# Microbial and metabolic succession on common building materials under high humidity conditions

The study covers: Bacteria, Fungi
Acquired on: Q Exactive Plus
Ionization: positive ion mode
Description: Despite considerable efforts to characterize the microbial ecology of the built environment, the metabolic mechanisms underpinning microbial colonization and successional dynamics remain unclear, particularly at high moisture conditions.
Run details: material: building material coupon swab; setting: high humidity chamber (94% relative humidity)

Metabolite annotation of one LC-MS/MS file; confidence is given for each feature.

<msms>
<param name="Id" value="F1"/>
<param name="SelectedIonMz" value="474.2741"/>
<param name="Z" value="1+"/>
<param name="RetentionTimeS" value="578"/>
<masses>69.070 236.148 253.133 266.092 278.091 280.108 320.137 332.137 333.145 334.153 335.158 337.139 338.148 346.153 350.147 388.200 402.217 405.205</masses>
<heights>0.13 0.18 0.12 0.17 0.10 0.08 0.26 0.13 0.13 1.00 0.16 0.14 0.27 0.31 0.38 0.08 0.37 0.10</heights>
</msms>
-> No annotation.

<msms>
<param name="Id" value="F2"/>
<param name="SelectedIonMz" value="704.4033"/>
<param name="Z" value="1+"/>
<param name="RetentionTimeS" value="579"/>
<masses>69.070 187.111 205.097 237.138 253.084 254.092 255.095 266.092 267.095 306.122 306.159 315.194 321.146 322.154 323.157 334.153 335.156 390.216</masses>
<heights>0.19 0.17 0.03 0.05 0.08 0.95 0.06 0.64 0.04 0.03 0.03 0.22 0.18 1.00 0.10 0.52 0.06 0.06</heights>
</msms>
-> Unknown.

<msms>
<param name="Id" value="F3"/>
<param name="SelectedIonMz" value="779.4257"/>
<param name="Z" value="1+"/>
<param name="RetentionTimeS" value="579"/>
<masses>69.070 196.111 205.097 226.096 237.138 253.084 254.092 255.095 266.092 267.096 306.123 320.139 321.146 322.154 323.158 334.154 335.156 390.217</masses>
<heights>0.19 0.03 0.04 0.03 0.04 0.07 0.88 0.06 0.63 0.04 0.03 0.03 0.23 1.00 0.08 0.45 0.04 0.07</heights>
<annotation>"C5H9+" "" "" "" "" "" "C14H12N3O2+" "" "C15H12N3O2+" "" "" "" "C17H17N6O+" "C19H20N3O2+" "" "C20H20N3O2+" "" "C24H28N3O2+"</annotation>
</msms>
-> Composition C48H55N6O4+; not identified further. Class: Indoles and derivatives. Estimated probability 0.98.
Possible structures for C24H27N3O2 [2M+H]+ (probability): C=CC(C)(C)c1[nH]c2cc(CC=C(C)C)ccc2c1C=c1nc(O)c(=C)nc1O 21%; C=CC(C)(C)c1[nH]c2ccc(CC=C(C)C)cc2c1C=c1nc(O)c(=C)[nH]c1=O 7%; C=CC(C)(C)c1[nH]c2c(CC=C(C)C)cccc2c1C=c1nc(O)c(=C)[nH]c1=O 6%; none of these 66%

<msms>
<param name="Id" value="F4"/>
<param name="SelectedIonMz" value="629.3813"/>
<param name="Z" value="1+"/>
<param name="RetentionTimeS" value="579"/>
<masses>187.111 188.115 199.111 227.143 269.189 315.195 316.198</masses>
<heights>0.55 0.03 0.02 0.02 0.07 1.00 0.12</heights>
<annotation>"C13H15O+" "" "" "" "C19H25O+" "C20H27O3+" ""</annotation>
</msms>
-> Composition C40H53O6+; not identified further. Class: Prenol lipids. Estimated probability 0.96.

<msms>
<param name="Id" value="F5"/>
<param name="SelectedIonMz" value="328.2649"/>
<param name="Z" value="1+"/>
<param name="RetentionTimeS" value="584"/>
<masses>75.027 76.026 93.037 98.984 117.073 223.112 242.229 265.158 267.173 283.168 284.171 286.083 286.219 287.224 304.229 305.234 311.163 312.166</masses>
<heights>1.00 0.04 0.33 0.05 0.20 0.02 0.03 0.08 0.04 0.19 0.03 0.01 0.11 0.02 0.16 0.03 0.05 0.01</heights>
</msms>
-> Not annotated.

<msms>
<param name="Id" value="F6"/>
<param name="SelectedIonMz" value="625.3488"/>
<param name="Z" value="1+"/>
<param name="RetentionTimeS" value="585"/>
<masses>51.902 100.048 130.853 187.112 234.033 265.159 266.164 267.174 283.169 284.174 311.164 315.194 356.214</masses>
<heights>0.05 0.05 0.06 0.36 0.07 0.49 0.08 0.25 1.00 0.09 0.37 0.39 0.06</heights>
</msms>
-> No confident match or formula.

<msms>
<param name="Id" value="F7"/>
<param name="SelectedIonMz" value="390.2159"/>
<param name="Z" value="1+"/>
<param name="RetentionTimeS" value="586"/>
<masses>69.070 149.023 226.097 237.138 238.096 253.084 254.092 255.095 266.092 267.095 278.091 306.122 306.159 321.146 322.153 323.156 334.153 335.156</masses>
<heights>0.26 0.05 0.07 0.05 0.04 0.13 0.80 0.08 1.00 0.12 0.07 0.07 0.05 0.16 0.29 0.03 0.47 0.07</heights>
<annotation>"C5H9+" "" "C13H12N3O+" "C16H17N2+" "" "C14H11N3O2+•" "C14H12N3O2+" "" "C15H12N3O2+" "" "C16H12N3O2+" "C18H16N3O2+ loss of C6H12" "C19H20N3O+ loss of C5H8O" "C19H19N3O2+•" "C19H20N3O2+ loss of C5H8" "" "C20H20N3O2+ loss of C4H8" ""</annotation>
</msms>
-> C24H28N3O2+; most likely C24H27N3O2 as [M+H]+. No structure assigned. Class: Indoles and derivatives. Estimated probability 1.00.
Possible structures for C24H27N3O2 [M+H]+ (probability): C=CC(C)(C)c1[nH]c2c(CC=C(C)C)cccc2c1C=c1nc(O)c(=C)[nH]c1=O 12%; C=CC(C)(C)c1[nH]c2cc(CC=C(C)C)ccc2c1C=c1nc(O)c(=C)nc1O 10%; C=CC(C)(C)c1[nH]c2ccc(CC=C(C)C)cc2c1C=c1nc(O)c(=C)[nH]c1=O 7%; none of these 71%

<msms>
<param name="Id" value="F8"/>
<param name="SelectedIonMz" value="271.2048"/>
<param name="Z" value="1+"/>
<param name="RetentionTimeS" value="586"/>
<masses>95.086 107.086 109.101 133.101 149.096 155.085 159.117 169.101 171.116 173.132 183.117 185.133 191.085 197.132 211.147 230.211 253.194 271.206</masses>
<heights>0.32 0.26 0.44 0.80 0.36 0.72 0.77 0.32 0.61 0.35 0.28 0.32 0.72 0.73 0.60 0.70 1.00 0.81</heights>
<annotation>"C7H11+" "C8H11+" "C8H13+" "C10H13+" "C10H13O+" "C12H11+" "C12H15+" "C13H13+" "C13H15+" "C13H17+ loss of C6H10O" "C14H15+ loss of C5H12O" "C14H17+ loss of C5H10O" "" "C15H17+ loss of C4H10O" "C16H19+ loss of C3H8O" "" "C19H25+ loss of H2O" "C19H27O+ (precursor)"</annotation>
</msms>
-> Composition C19H27O+; not identified further. May be an in-source fragment. Estimated probability 1.00.
